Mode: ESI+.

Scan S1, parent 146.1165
[84.0431]=100 = C4H6NO+ (loss of C3H10O); [84.0789]=19; [87.0435]=16 = C4H7O2+ (loss of C3H9N); [88.0382]=4 = C3H6NO2+ (loss of C4H10); [146.1152]=10 = precursor
Annotation: The ion is C7H16NO2+. Retention 14 s.

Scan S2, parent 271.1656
[82.0679]=6; [94.0658]=11; [98.0953]=9 = C6H12N+; [108.0788]=6; [136.0721]=27; [154.0840]=10 = C8H12NO2+; [171.1124]=10 = C8H15N2O2+; [271.1654]=100 = precursor
Annotation: The ion is C13H23N2O4+. Retention 127 s.

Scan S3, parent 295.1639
[83.0478]=4; [95.0602]=5 = C5H7N2+; [101.0586]=9 = C5H9O2+; [121.0757]=4 = C7H9N2+; [133.0744]=30 = C8H9N2+; [136.0578]=6; [162.0393]=2; [177.1029]=11; [195.1124]=100 = C10H15N2O2+; [196.1145]=12; [221.1255]=3; [277.1534]=4; [295.1647]=99 = precursor
Annotation: The ion is C15H23N2O4+. Retention 142 s.

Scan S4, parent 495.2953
[84.0791]=8 = C5H10N+; [86.0953]=7 = C5H12N+; [100.0751]=7 = C5H10NO+; [110.0705]=4 = C5H8N3+; [110.0925]=5; [112.1102]=11 = C7H14N+; [129.1317]=5; [130.0820]=6; [155.1167]=17 = C8H15N2O+; [171.1530]=5; [213.0926]=6; [225.0945]=6; [253.0865]=7 = C19H11N+•; [271.0950]=4; [350.1794]=5; [369.1830]=5 = C26H25O2+; [421.2113]=6 = C25H29N2O4+ (loss of C3H10N2); [422.2145]=4 = C25H30N2O4+•; [452.2488]=10 = C26H34N3O4+ (loss of C2H5N); [453.2579]=4 = C26H35N3O4+•; [466.2682]=29 = C27H36N3O4+ (loss of CH3N); [467.2743]=11; [478.2732]=21; [479.2751]=6; [495.2954]=100 = precursor
Annotation: Likely formula C28H38N4O4 ([M+H]+, ion C28H39N4O4+). Retention 171 s.
Candidates for C28H38N4O4 [M+H]+, with the chance of each: O=C1CC2NCCCNCCCCN(CCCN1)C(=O)CCc1ccc(O)c(c1)Oc1ccc2cc1 (in silico): 0.14; O=C1CC2NCCCNCCCCN(CCCN1)C(=O)C(Cc1ccc(O)cc1)c1cc2ccc1O (in silico): 0.03; something else: 0.83

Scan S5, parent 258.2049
[70.0667]=5; [222.1849]=42 = C14H24NO+ (loss of 2 H2O); [240.1942]=100 = C14H26NO2+ (loss of H2O); [241.1982]=19; [258.2051]=41 = precursor
Annotation: Likely formula C14H27NO3 ([M+H]+, ion C14H28NO3+). Retention 180 s.
Candidates for C14H27NO3 [M+H]+, with the chance of each: CC1NC(CCCCCCCC(=O)O)CCC1O: 0.21; something else: 0.79

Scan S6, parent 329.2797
[81.0674]=3; [93.0691]=3 = C7H9+; [95.0833]=2; [109.1003]=1 = C8H13+; [121.0994]=2 = C9H13+; [133.1008]=2 = C10H13+; [135.1156]=2 = C10H15+; [147.1167]=1 = C11H15+; [221.0448]=2; [222.2199]=2 = C15H28N+; [226.2165]=1 = C14H28NO+; [234.1886]=1; [234.2205]=13 = C16H28N+ (loss of C2H9NO3); [235.2239]=2; [239.0580]=1; [239.2460]=2 = C15H31N2+ (loss of C3H6O3); [251.2453]=1 = C16H31N2+ (loss of C2H6O3); [252.2328]=14; [269.2587]=5 = C16H33N2O+ (loss of C2H4O2); [270.2380]=3; [276.2350]=4; [281.2579]=3 = C17H33N2O+ (loss of CH4O2); [287.2708]=2; [293.2620]=3; [294.2417]=5 = C18H32NO2+ (loss of H2O + NH3); [311.2689]=27 = C18H35N2O2+ (loss of H2O); [312.2711]=4; [329.2791]=100 = precursor
Annotation: The ion is C18H37N2O3+. Retention 185 s.

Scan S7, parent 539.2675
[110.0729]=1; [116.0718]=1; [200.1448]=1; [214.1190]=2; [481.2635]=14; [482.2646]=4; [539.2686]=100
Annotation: Not annotated. Retention 197 s.

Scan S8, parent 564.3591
[87.0427]=30 = C4H7O2+; [89.0584]=92 = C4H9O2+ (piece *CCOCCO); [133.0838]=100 = C6H13O3+ (piece *CCOCCOCCO); [152.0836]=17; [177.1121]=51 = C8H17O4+ (piece *CCOCCOCCOCCO); [487.2792]=18
Annotation: C24H50O13, seen as [M+NH4]+; assigned to dodecaethylene glycol, OCCOCCOCCOCCOCCOCCOCCOCCOCCOCCOCCOCCO. Likely class: Organooxygen compounds. Retention 201 s.
Candidates for C24H50O13 [M+NH4]+, with the chance of each: dodecaethylene glycol, OCCOCCOCCOCCOCCOCCOCCOCCOCCOCCOCCOCCO: 0.95; something else: 0.05

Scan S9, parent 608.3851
[89.0586]=100 = C4H9O2+; [130.0836]=40; [133.0853]=78 = C6H13O3+; [156.1005]=28 = C8H14NO2+; [165.0705]=33; [177.1114]=36 = C8H17O4+; [287.1366]=59; [580.2670]=28
Annotation: The ion is C26H58NO14+. Likely class: Organooxygen compounds. Retention 206 s.

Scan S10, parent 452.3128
[83.0575]=3; [95.0602]=8 = C5H7N2+; [110.0708]=49 = C5H8N3+; [111.0654]=3; [112.0887]=4; [121.0974]=3 = C4H13N2O2+; [145.0997]=8 = C11H13+; [156.0754]=42 = C6H10N3O2+; [187.1481]=4 = C14H19+; [201.1597]=3 = C10H21N2O2+; [406.3049]=32 = C23H40N3O3+ (loss of CH2O2); [407.3112]=8; [408.3246]=7; [452.3113]=100 = precursor
Annotation: Likely formula C24H41N3O5 ([M+H]+, ion C24H42N3O5+). Likely class: Carboxylic acids and derivatives. Retention 258 s.
Candidates for C24H41N3O5 [M+H]+, with the chance of each: O=C(O)CCCCCCCCCCCCCCCCC(=O)NC(Cc1cnc[nH]1)C(=O)O (in silico): 0.12; O=C(CCCCCCCC1OC1CCCCCCCCO)NC(Cc1cnc[nH]1)C(=O)O (in silico): 0.04; something else: 0.84

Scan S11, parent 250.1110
[134.0451]=50 = C5H4N5+; [140.0277]=7 = C5H6N3S+; [156.9902]=5; [165.0185]=8; [167.0217]=6; [182.0482]=100 = C6H8N5S+ (loss of C5H8); [183.0523]=8; [184.0447]=10; [194.0482]=11 = C7H8N5S+ (loss of C4H8)
Annotation: Likely formula C11H15N5S ([M+H]+, ion C11H16N5S+). Retention 270 s.
Candidates for C11H15N5S [M+H]+, with the chance of each: N-(3-methylbut-2-enyl)-2-methylsulfanyl-7H-purin-6-amine, CSc1nc(NCC=C(C)C)c2[nH]cnc2n1: 0.34; something else: 0.66

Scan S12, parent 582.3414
[145.0981]=5; [146.0594]=100 = C9H8NO+; [147.0631]=11; [174.0541]=49 = C10H8NO2+; [185.1297]=5; [192.0653]=89 = C10H10NO3+; [193.0650]=6; [355.2638]=54; [356.2693]=12
Annotation: Likely formula C34H47NO7 ([M+H]+, ion C34H48NO7+). Likely class: Steroids and steroid derivatives. Retention 368 s.
Candidates for C34H47NO7 [M+H]+, with the chance of each: CC(CCC(=O)O)C1CCC2C3C(O)CC4CC(OC(=O)CC5C(=O)Nc6ccccc65)CCC4(C)C3CC(O)C12C (in silico): 0.17; something else: 0.83

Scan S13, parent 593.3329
[126.0910]=2; [180.1009]=36 = C10H14NO2+; [181.1044]=4; [301.1544]=100; [302.1586]=18; [303.1628]=3; [305.1793]=2; [466.2317]=2
Annotation: The ion is C33H45N4O6+. Likely class: Tetrapyrroles and derivatives. Retention 409 s.

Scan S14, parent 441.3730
[95.0841]=83 = C7H11+; [105.0688]=21 = C8H9+; [107.0844]=60 = C8H11+; [109.1002]=40 = C8H13+; [119.0851]=43 = C9H11+; [121.0997]=62 = C9H13+; [123.1158]=32 = C9H15+; [133.0998]=55 = C10H13+; [135.1162]=68 = C10H15+; [145.1007]=22 = C11H13+; [147.1159]=44 = C11H15+; [149.1313]=60 = C11H17+; [159.1162]=40 = C12H15+; [161.1316]=71 = C12H17+; [163.1476]=100 = C12H19+; [173.1319]=34 = C13H17+; [175.1473]=58 = C13H19+; [177.1627]=35 = C13H21+; [187.1461]=22 = C14H19+; [189.1626]=45 = C14H21+; [201.1634]=45 = C15H21+; [203.1787]=65 = C15H23+; [215.1794]=55 = C16H23+; [217.1942]=27 = C16H25+; [221.1893]=28 = C15H25O+; [229.1945]=67 = C17H25+; [247.2036]=23 = C17H27O+; [423.3621]=47 = C30H47O+ (loss of H2O)
Annotation: The ion is C30H49O2+. Likely class: Prenol lipids. Retention 437 s.

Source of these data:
Source: Mus musculus
Instrument: maXis
Study design: Mice expressing Cre in ChAT or TH neurons were given DREADD stimulation or control injections, and fecal pellets (before and after injection) and cecal content were profiled by metabolomics. The design compares activated versus control mice, across time and gut site.
Preparation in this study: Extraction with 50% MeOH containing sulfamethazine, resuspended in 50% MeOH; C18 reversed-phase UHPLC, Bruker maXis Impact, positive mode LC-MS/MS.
Treatment: control (no stimulation)
Latitude and longitude as deposited: 34.15 N, 118.14 W
Material: fecal pellet
Extract: 50% methanol
Genotype: TH-Cre
Method: C18 UHPLC maXis positive
Time: post-injection day 1
Project: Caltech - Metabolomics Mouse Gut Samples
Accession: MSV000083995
